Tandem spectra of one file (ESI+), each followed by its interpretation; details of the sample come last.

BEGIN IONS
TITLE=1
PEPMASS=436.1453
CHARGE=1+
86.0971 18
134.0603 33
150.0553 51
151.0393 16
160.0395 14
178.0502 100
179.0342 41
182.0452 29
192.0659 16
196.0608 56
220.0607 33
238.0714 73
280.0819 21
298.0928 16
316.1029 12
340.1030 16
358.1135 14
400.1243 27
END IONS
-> Ion formula C17H26NO12+; adduct and structure open. Elutes at 2.8 min.
Peak formulas, by exact mass: 86.0971: C5H12N+; 134.0603: C8H8NO+; 150.0553: C8H8NO2+; 151.0393: C8H7O3+; 160.0395: C9H6NO2+; 178.0502: C9H8NO3+; 179.0342: C9H7O4+; 182.0452: C8H8NO4+; 192.0659: C10H10NO3+; 196.0608: C9H10NO4+; 220.0607: C11H10NO4+; 238.0714: C11H12NO5+; 298.0928: C13H16NO7+; 316.1029: C13H18NO8+; 340.1030: C15H18NO8+; 358.1135: C15H20NO9+; 400.1243: C17H22NO10+

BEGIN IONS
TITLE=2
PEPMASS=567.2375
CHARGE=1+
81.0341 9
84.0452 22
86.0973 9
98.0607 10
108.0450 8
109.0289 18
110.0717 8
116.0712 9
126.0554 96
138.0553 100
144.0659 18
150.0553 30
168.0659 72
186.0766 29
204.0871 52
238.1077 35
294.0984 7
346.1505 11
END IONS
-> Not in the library, but it fragments like (NAG)(DAM)-None (CC(=O)NC1C(OC2C(COC(C)=O)OC(O)C(NC(C)=O)C2OC(C)C(=O)O)OC(CO)C(O)C1O) offset by +28.0313 = +C2H4. Ion C23H39N2O14+, neutral C23H38N2O14. Treat the relationship as a lead only. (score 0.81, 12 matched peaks). Elutes at 2.8 min.
Peak formulas, by exact mass: 126.0554: C6H8NO2+; 138.0553: C7H8NO2+; 144.0659: C6H10NO3+; 150.0553: C8H8NO2+; 168.0659: C8H10NO3+; 186.0766: C8H12NO4+; 204.0871: C8H14NO5+; 238.1077: C12H16NO4+; 294.0984: C14H16NO6+; 346.1505: C15H24NO8+

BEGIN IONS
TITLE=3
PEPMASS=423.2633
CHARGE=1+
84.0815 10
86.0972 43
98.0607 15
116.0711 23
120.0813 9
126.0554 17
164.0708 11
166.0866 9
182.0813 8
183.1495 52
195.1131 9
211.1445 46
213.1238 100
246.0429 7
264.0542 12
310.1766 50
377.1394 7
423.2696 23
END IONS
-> Ion C21H35N4O5+, likely [M+H]+ of C21H34N4O5; structure open. Class: Polypeptides. Elutes at 2.9 min.
Peak formulas, by exact mass: 84.0815: C5H10N+; 86.0972: C5H12N+; 98.0607: C5H8NO+; 116.0711: C5H10NO2+; 120.0813: C8H10N+; 126.0554: C6H8NO2+; 164.0708: C9H10NO2+; 166.0866: C9H12NO2+; 182.0813: C9H12NO3+; 183.1495: C10H19N2O+; 195.1131: C10H15N2O2+; 211.1445: C11H19N2O2+; 213.1238: C10H17N2O3+; 310.1766: C15H24N3O4+
Possible structures for C21H34N4O5 [M+H]+ (probability): CC(C)CC(N)C(=O)N1CCCC1C(=O)N1CCCC1C(=O)N1CCCC1C(=O)O (in silico) (12%); CCC(C)C(N)C(=O)N1CCCC1C(=O)N1CCCC1C(=O)N1CCCC1C(=O)O (in silico) (9%); not listed (79%)

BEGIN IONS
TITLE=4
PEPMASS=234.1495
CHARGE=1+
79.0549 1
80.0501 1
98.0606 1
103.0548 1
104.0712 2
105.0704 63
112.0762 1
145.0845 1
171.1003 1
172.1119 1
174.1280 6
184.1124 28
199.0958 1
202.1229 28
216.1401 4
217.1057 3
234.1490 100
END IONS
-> Ion formula C14H20NO2+; adduct and structure open. Elutes at 3.2 min.
Peak formulas, by exact mass: 105.0704: C8H9+; 174.1280: C12H16N+; 184.1124: C13H14N+; 202.1229: C13H16NO+; 216.1401: C14H18NO+; 234.1490: C14H20NO2+ precursor

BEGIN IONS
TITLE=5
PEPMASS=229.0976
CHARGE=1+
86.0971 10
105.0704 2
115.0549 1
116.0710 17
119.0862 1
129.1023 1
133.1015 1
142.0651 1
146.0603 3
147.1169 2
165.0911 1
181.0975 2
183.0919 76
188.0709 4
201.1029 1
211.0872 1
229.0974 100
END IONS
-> Best ion formula, uncertain: C13H13N2O2+. Elutes at 3.2 min.
Peak formulas, by exact mass: 183.0919: C12H11N2+; 188.0709: C11H10NO2+; 229.0974: C13H13N2O2+ precursor
Possible structures for C13H12N2O2 [M+H]+ (probability): CC1=NC(C(=O)O)Cc2c1[nH]c1ccccc21 (32%); not listed (68%)

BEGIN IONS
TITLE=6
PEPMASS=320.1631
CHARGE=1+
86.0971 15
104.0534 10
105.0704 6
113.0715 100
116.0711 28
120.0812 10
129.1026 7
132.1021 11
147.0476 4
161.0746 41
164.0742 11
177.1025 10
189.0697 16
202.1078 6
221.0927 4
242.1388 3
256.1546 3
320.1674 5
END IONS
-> Ion C13H26N3O4S+, likely [M+H]+ of C13H25N3O4S; structure open. Class: Carboxylic acids and derivatives. Elutes at 3.3 min.
Peak formulas, by exact mass: 86.0971: C5H12N+; 104.0534: C4H10NS+; 105.0704: C8H9+; 113.0715: C5H9N2O+; 116.0711: C5H10NO2+; 120.0812: C8H10N+; 129.1026: C6H13N2O+; 132.1021: C6H14NO2+; 161.0746: C6H13N2OS+; 164.0742: C6H14NO2S+; 177.1025: C10H13N2O+; 189.0697: C7H13N2O2S+; 202.1078: C9H16NO4+; 320.1674: C13H26N3O4S+ precursor
Possible structures for C13H25N3O4S [M+H]+ (probability): Gly-Met-Leu, CSCCC(NC(=O)CN)C(=O)NC(CC(C)C)C(=O)O (8%); Gly-Met-Ile, CCC(C)C(NC(=O)C(CCSC)NC(=O)CN)C(=O)O (5%); not listed (87%)

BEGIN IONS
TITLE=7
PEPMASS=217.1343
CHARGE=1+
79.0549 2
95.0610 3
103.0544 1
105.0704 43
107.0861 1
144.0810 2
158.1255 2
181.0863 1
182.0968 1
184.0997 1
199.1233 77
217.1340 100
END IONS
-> Ion C13H17N2O+, likely [M+H]+ of C13H16N2O; structure open. Elutes at 3.4 min.
Peak formulas, by exact mass: 105.0704: C8H9+; 199.1233: C13H15N2+; 217.1340: C13H17N2O+ precursor

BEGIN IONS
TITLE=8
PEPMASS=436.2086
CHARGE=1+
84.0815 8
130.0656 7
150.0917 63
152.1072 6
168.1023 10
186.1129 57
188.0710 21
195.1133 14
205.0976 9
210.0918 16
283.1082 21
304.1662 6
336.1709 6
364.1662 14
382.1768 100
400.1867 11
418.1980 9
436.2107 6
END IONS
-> Ion formula C21H30N3O7+; adduct and structure open. This ion alone may not settle the call. Elutes at 3.4 min.
Peak formulas, by exact mass: 84.0815: C5H10N+; 130.0656: C9H8N+; 150.0917: C9H12NO+; 152.1072: C9H14NO+; 168.1023: C9H14NO2+; 186.1129: C9H16NO3+; 188.0710: C11H10NO2+; 195.1133: C10H15N2O2+; 205.0976: C11H13N2O2+; 210.0918: C14H12NO+; 304.1662: C16H22N3O3+; 336.1709: C20H22N3O2+; 364.1662: C21H22N3O3+; 382.1768: C21H24N3O4+; 400.1867: C21H26N3O5+; 418.1980: C21H28N3O6+; 436.2107: C21H30N3O7+ precursor

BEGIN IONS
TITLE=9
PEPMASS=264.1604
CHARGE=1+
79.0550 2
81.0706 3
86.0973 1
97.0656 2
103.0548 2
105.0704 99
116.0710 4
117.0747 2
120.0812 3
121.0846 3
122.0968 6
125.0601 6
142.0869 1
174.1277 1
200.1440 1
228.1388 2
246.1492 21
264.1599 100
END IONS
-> Ion formula C15H22NO3+; adduct and structure open. Elutes at 3.4 min.
Peak formulas, by exact mass: 105.0704: C8H9+; 122.0968: C8H12N+; 125.0601: C7H9O2+; 246.1492: C15H20NO2+; 264.1599: C15H22NO3+ precursor

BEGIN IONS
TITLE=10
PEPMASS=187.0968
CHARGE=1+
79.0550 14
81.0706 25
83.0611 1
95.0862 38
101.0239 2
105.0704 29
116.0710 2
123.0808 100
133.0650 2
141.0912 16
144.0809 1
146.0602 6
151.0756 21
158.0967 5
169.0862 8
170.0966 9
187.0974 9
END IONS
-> Ion formula C9H15O4+; adduct and structure open. Elutes at 3.4 min.
Peak formulas, by exact mass: 79.0550: C6H7+; 81.0706: C6H9+; 95.0862: C7H11+; 105.0704: C8H9+; 123.0808: C8H11O+; 141.0912: C8H13O2+; 151.0756: C9H11O2+; 169.0862: C9H13O3+; 187.0974: C9H15O4+ precursor

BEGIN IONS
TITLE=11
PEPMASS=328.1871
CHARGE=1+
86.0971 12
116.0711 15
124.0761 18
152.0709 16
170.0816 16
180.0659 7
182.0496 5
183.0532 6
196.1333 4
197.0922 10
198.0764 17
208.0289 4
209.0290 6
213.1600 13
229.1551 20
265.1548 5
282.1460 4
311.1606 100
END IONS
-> Ion formula C15H26N3O5+; adduct and structure open. Class: Carboxylic acids and derivatives. Elutes at 3.4 min.
Peak formulas, by exact mass: 86.0971: C5H12N+; 116.0711: C5H10NO2+; 124.0761: C7H10NO+; 152.0709: C8H10NO2+; 170.0816: C8H12NO3+; 180.0659: C9H10NO3+; 196.1333: C11H18NO2+; 197.0922: C9H13N2O3+; 198.0764: C9H12NO4+; 213.1600: C11H21N2O2+; 229.1551: C11H21N2O3+; 265.1548: C14H21N2O3+; 282.1460: C13H20N3O4+; 311.1606: C15H23N2O5+

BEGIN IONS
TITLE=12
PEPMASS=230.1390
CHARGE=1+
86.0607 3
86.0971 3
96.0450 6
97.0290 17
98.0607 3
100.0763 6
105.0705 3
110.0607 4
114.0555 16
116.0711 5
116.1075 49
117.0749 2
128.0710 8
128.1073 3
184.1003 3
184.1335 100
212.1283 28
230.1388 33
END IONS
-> Ion C11H20NO4+, likely [M+H]+ of C11H19NO4; structure open. Elutes at 3.4 min.
Peak formulas, by exact mass: 96.0450: C5H6NO+; 97.0290: C5H5O2+; 100.0763: C5H10NO+; 110.0607: C6H8NO+; 114.0555: C5H8NO2+; 116.0711: C5H10NO2+; 116.1075: C6H14NO+; 128.0710: C6H10NO2+; 184.1335: C10H18NO2+; 212.1283: C11H18NO3+; 230.1388: C11H20NO4+ precursor

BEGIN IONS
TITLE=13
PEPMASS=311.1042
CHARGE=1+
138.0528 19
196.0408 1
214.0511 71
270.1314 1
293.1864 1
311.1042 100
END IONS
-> Ion C12H20N2NaO4S+, likely [M+Na]+ of C12H20N2O4S; structure open. Class: Carboxylic acids and derivatives. Elutes at 3.5 min.
Peak formulas, by exact mass: 138.0528: C5H9NNaO2+; 214.0511: C7H13NNaO3S+; 311.1042: C12H20N2NaO4S+ precursor
Possible structures for C12H20N2O4S [M+Na]+ (probability): CSCCC(NC(C)=O)C(=O)N1CCCC1C(=O)O (in silico) (17%); not listed (83%)

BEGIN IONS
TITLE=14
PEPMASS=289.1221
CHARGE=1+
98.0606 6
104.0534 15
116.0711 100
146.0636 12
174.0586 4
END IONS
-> Ion C12H21N2O4S+, likely [M+H]+ of C12H20N2O4S; structure open. Class: Carboxylic acids and derivatives. Elutes at 3.5 min.
Peak formulas, by exact mass: 98.0606: C5H8NO+; 104.0534: C4H10NS+; 116.0711: C5H10NO2+; 146.0636: C6H12NOS+
Possible structures for C12H20N2O4S [M+H]+ (probability): CSCCC(NC(C)=O)C(=O)N1CCCC1C(=O)O (in silico) (19%); not listed (81%)

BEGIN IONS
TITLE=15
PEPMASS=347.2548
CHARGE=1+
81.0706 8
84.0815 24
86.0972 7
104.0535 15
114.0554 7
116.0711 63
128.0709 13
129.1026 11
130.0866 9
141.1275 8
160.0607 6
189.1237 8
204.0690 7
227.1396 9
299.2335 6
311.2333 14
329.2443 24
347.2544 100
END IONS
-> Best ion formula, uncertain: C17H35N2O5+. Elutes at 3.5 min.
Peak formulas, by exact mass: 81.0706: C6H9+; 84.0815: C5H10N+; 86.0972: C5H12N+; 114.0554: C5H8NO2+; 116.0711: C5H10NO2+; 128.0709: C6H10NO2+; 129.1026: C6H13N2O+; 130.0866: C6H12NO2+; 141.1275: C9H17O+; 160.0607: C6H10NO4+; 189.1237: C8H17N2O3+; 299.2335: C16H31N2O3+; 311.2333: C17H31N2O3+; 329.2443: C17H33N2O4+; 347.2544: C17H35N2O5+ precursor
Possible structures for C17H34N2O5 [M+H]+ (probability): N(2)-acetyl-N(6)-(1,4-dihydroxynonan-3-yl)-lysine, CCCCCC(O)C(CCO)NCCCCC(NC(C)=O)C(=O)O (48%); not listed (52%)

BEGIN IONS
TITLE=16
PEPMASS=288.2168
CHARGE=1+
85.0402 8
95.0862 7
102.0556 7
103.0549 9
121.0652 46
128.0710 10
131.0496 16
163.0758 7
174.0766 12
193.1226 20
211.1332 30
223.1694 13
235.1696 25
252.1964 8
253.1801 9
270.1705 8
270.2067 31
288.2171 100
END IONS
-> Ion formula C15H30NO4+; adduct and structure open. Elutes at 3.6 min.
Peak formulas, by exact mass: 95.0862: C7H11+; 102.0556: C4H8NO2+; 103.0549: C8H7+; 121.0652: C8H9O+; 128.0710: C6H10NO2+; 131.0496: C9H7O+; 174.0766: C7H12NO4+; 193.1226: C12H17O2+; 211.1332: C12H19O3+; 223.1694: C14H23O2+; 235.1696: C15H23O2+; 252.1964: C15H26NO2+; 253.1801: C15H25O3+; 270.2067: C15H28NO3+; 288.2171: C15H30NO4+ precursor

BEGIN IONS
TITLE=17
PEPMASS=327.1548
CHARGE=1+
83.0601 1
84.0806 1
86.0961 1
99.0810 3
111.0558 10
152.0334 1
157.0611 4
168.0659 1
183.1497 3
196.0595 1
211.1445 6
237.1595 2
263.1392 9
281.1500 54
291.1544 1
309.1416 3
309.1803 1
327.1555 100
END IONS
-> Ion C15H23N2O6+, likely [M+H]+ of C15H22N2O6; structure open. Elutes at 3.6 min.
Peak formulas, by exact mass: 99.0810: C6H11O+; 111.0558: C5H7N2O+; 157.0611: C6H9N2O3+; 183.1497: C10H19N2O+; 211.1445: C11H19N2O2+; 263.1392: C14H19N2O3+; 281.1500: C14H21N2O4+; 327.1555: C15H23N2O6+ precursor

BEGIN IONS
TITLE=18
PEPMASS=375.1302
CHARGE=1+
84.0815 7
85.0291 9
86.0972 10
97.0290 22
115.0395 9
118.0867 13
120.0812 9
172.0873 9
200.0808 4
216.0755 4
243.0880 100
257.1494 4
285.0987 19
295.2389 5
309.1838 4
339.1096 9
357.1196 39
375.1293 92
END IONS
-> Ion C17H19N4O6+, likely [M+H]+ of C17H18N4O6; structure open. Elutes at 3.6 min.
Peak formulas, by exact mass: 84.0815: C5H10N+; 85.0291: C4H5O2+; 86.0972: C5H12N+; 97.0290: C5H5O2+; 115.0395: C5H7O3+; 118.0867: C5H12NO2+; 120.0812: C8H10N+; 172.0873: C10H10N3+; 243.0880: C12H11N4O2+; 285.0987: C14H13N4O3+; 339.1096: C17H15N4O4+; 357.1196: C17H17N4O5+; 375.1293: C17H19N4O6+ precursor
Possible structures for C17H18N4O6 [M+H]+ (probability): Vitamin B2 aldehyde, Cc1cc2nc3c(=O)[nH]c(=O)nc-3n(CC(O)C(O)C(O)C=O)c2cc1C (11%); Cc1cc2nc3c(=O)[nH]c(=O)nc-3n(CC3OC(O)C(O)C3O)c2cc1C (3%); not listed (86%)

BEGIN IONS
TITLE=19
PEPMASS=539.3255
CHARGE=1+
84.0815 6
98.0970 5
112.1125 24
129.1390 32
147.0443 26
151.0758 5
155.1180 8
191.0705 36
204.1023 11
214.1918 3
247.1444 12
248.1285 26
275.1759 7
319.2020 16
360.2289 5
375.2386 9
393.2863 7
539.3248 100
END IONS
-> Ion C30H43N4O5+, likely [M+H]+ of C30H42N4O5; structure open. Elutes at 3.7 min.
Peak formulas, by exact mass: 84.0815: C5H10N+; 98.0970: C6H12N+; 112.1125: C7H14N+; 129.1390: C7H17N2+; 147.0443: C9H7O2+; 151.0758: C9H11O2+; 155.1180: C8H15N2O+; 191.0705: C11H11O3+; 204.1023: C12H14NO2+; 214.1918: C11H24N3O+; 247.1444: C14H19N2O2+; 248.1285: C14H18NO3+; 275.1759: C16H23N2O2+; 319.2020: C18H27N2O3+; 360.2289: C20H30N3O3+; 375.2386: C20H31N4O3+; 393.2863: C21H37N4O3+; 539.3248: C30H43N4O5+ precursor
Possible structures for C30H42N4O5 [M+H]+ (probability): COc1ccc(C=CC(=O)N2CCCCNCCCNC(c3ccc(O)cc3)CC(=O)NCCC2)cc1OC (in silico) (13%); not listed (87%)

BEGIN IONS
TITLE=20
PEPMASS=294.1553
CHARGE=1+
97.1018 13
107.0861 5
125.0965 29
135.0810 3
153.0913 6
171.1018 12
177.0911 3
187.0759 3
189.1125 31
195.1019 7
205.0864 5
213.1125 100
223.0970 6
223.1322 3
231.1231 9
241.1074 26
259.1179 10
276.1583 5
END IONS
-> Ion C12H24NO7+, likely [M+NH4]+ of C12H20O7; structure open. Elutes at 3.8 min.
Peak formulas, by exact mass: 97.1018: C7H13+; 107.0861: C8H11+; 125.0965: C8H13O+; 153.0913: C9H13O2+; 171.1018: C9H15O3+; 189.1125: C9H17O4+; 195.1019: C11H15O3+; 205.0864: C12H13O3+; 213.1125: C11H17O4+; 223.0970: C12H15O4+; 231.1231: C11H19O5+; 241.1074: C12H17O5+; 259.1179: C12H19O6+
Possible structures for C12H20O7 [M+NH4]+ (probability): 9-(2,3-dihydroxypropanoyloxy)-9-oxononanoic acid, O=C(O)CCCCCCCC(=O)OC(=O)C(O)CO (12%); O=C(O)CCCCCCCC(=O)OC(CO)C(=O)O (in silico) (8%); O=C(O)CCCCCCCC(=O)OCC(O)C(=O)O (in silico) (8%); not listed (72%)

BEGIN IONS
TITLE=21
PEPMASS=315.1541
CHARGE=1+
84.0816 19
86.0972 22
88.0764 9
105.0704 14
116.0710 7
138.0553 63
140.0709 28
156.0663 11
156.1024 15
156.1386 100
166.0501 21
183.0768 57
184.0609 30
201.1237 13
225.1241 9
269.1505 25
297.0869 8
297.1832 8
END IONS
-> Ion C14H23N2O6+, likely [M+H]+ of C14H22N2O6; structure open. Class: Carboxylic acids and derivatives. Elutes at 3.9 min.
Peak formulas, by exact mass: 84.0816: C5H10N+; 86.0972: C5H12N+; 88.0764: C4H10NO+; 105.0704: C8H9+; 116.0710: C5H10NO2+; 138.0553: C7H8NO2+; 140.0709: C7H10NO2+; 156.0663: C7H10NO3+; 156.1024: C8H14NO2+; 156.1386: C9H18NO+; 166.0501: C8H8NO3+; 183.0768: C8H11N2O3+; 184.0609: C8H10NO4+; 201.1237: C9H17N2O3+; 225.1241: C11H17N2O3+; 269.1505: C13H21N2O4+

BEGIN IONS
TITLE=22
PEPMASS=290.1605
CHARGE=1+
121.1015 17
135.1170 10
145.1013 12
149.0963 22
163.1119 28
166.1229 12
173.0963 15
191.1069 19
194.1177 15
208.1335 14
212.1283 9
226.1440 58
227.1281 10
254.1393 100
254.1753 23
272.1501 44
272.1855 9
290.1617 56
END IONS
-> Formula only (level 4): C13H23NO6, [M+H]+. Elutes at 3.9 min.
Peak formulas, by exact mass: 121.1015: C9H13+; 135.1170: C10H15+; 145.1013: C11H13+; 149.0963: C10H13O+; 163.1119: C11H15O+; 166.1229: C10H16NO+; 173.0963: C12H13O+; 191.1069: C12H15O2+; 194.1177: C11H16NO2+; 208.1335: C12H18NO2+; 212.1283: C11H18NO3+; 226.1440: C12H20NO3+; 227.1281: C12H19O4+; 254.1393: C13H20NO4+; 272.1501: C13H22NO5+; 290.1617: C13H24NO6+ precursor

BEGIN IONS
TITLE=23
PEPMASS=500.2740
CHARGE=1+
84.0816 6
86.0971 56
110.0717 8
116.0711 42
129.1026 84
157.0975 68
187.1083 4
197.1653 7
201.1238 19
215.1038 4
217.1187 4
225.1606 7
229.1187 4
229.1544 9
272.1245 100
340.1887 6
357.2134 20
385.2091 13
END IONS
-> Ion C22H38N5O8+, likely [M+H]+ of C22H37N5O8; structure open. Elutes at 3.9 min.
Peak formulas, by exact mass: 84.0816: C5H10N+; 86.0971: C5H12N+; 110.0717: C5H8N3+; 116.0711: C5H10NO2+; 129.1026: C6H13N2O+; 157.0975: C7H13N2O2+; 187.1083: C8H15N2O3+; 197.1653: C11H21N2O+; 201.1238: C9H17N2O3+; 215.1038: C9H15N2O4+; 217.1187: C9H17N2O4+; 225.1606: C12H21N2O2+; 229.1187: C10H17N2O4+; 229.1544: C11H21N2O3+; 272.1245: C11H18N3O5+; 340.1887: C16H26N3O5+; 357.2134: C16H29N4O5+; 385.2091: C17H29N4O6+

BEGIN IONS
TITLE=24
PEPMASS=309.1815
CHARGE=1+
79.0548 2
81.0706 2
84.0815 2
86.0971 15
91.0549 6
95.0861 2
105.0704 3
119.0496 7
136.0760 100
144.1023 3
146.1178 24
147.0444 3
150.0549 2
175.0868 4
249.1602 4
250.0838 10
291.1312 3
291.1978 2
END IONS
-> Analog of H-Tyr-Leu-OH (CC(C)CC(NC(=O)C(N)Cc1ccc(O)cc1)C(=O)O); mass difference +14.0157, +CH2. Ion C16H25N2O4+, neutral C16H24N2O4. The scaffold is a hypothesis. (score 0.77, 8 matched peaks). Elutes at 4.0 min.
Peak formulas, by exact mass: 86.0971: C5H12N+; 91.0549: C7H7+; 105.0704: C8H9+; 119.0496: C8H7O+; 136.0760: C8H10NO+; 144.1023: C7H14NO2+; 146.1178: C7H16NO2+; 147.0444: C9H7O2+; 249.1602: C14H21N2O2+

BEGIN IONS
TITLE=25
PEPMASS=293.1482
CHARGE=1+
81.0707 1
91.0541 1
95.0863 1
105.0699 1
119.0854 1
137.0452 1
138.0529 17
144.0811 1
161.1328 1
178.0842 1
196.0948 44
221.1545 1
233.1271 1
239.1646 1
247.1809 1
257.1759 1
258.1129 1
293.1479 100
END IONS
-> Ion C13H22N2NaO4+, likely [M+Na]+ of C13H22N2O4; structure open. Elutes at 4.0 min.
Peak formulas, by exact mass: 138.0529: C5H9NNaO2+; 196.0948: C8H15NNaO3+; 293.1479: C13H22N2NaO4+ precursor
Possible structures for C13H22N2O4 [M+Na]+ (probability): CCC(C)C(NC(C)=O)C(=O)N1CCCC1C(=O)O (in silico) (6%); CC(=O)NC(CC(C)C)C(=O)N1CCCC1C(=O)O (4%); not listed (90%)

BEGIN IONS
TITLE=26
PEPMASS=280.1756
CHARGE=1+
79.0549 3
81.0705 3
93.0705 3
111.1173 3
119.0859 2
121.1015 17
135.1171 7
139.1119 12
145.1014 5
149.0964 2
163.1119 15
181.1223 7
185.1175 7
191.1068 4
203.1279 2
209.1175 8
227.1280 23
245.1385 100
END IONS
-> Ion C12H26NO6+, likely [M+NH4]+ of C12H22O6; structure open. Elutes at 4.0 min.
Peak formulas, by exact mass: 121.1015: C9H13+; 135.1171: C10H15+; 139.1119: C9H15O+; 145.1014: C11H13+; 163.1119: C11H15O+; 181.1223: C11H17O2+; 185.1175: C10H17O3+; 191.1068: C12H15O2+; 209.1175: C12H17O3+; 227.1280: C12H19O4+; 245.1385: C12H21O5+

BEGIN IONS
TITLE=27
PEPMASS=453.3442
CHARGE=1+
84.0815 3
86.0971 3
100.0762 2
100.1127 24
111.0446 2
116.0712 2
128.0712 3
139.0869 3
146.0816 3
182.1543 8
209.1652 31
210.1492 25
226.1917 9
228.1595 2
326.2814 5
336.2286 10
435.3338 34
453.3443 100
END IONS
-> Ion formula C24H45N4O4+; adduct and structure open. Class: Lactams. Elutes at 4.1 min.
Peak formulas, by exact mass: 84.0815: C5H10N+; 86.0971: C5H12N+; 100.0762: C5H10NO+; 100.1127: C6H14N+; 111.0446: C6H7O2+; 116.0712: C5H10NO2+; 128.0712: C6H10NO2+; 139.0869: C7H11N2O+; 146.0816: C6H12NO3+; 182.1543: C11H20NO+; 209.1652: C12H21N2O+; 210.1492: C12H20NO2+; 226.1917: C12H24N3O+; 228.1595: C12H22NO3+; 326.2814: C18H36N3O2+; 336.2286: C18H30N3O3+; 435.3338: C24H43N4O3+; 453.3443: C24H45N4O4+ precursor

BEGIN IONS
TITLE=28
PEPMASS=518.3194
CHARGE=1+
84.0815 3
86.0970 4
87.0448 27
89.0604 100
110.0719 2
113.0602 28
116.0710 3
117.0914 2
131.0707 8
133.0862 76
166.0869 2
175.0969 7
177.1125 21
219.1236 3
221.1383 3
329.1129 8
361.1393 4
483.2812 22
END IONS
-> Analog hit: undecaethylene glycol | OCCOCCOCCOCCOCCOCCOCCOCCOCCOCCOCCO | [M+NH4]+ | delta -2.0157 | -H2. That gives C22H44O12 ([M+NH4]+). Treat the relationship as a lead only. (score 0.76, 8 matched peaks). Elutes at 4.2 min.
Peak formulas, by exact mass: 87.0448: C4H7O2+; 89.0604: C4H9O2+; 131.0707: C6H11O3+; 133.0862: C6H13O3+; 175.0969: C8H15O4+; 177.1125: C8H17O4+; 219.1236: C10H19O5+; 221.1383: C10H21O5+

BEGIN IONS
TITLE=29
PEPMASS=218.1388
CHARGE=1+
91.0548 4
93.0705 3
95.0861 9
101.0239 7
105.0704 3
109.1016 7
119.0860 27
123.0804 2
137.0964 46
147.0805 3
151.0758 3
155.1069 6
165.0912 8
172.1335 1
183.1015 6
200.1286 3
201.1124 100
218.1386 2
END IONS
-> Ion formula C10H20NO4+; adduct and structure open. Elutes at 4.2 min.
Peak formulas, by exact mass: 95.0861: C7H11+; 101.0239: C4H5O3+; 109.1016: C8H13+; 119.0860: C9H11+; 137.0964: C9H13O+; 155.1069: C9H15O2+; 165.0912: C10H13O2+; 183.1015: C10H15O3+; 201.1124: C10H17O4+; 218.1386: C10H20NO4+ precursor

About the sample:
Species: Mus musculus
Mass spectrometer: Q Exactive
Study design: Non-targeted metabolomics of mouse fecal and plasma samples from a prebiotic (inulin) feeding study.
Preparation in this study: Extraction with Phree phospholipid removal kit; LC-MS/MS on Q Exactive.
Treatment: inulin prebiotic
Material: feces
Extract: Phree phospholipid removal kit
Project: Plasma and Fecal Samples
Accession: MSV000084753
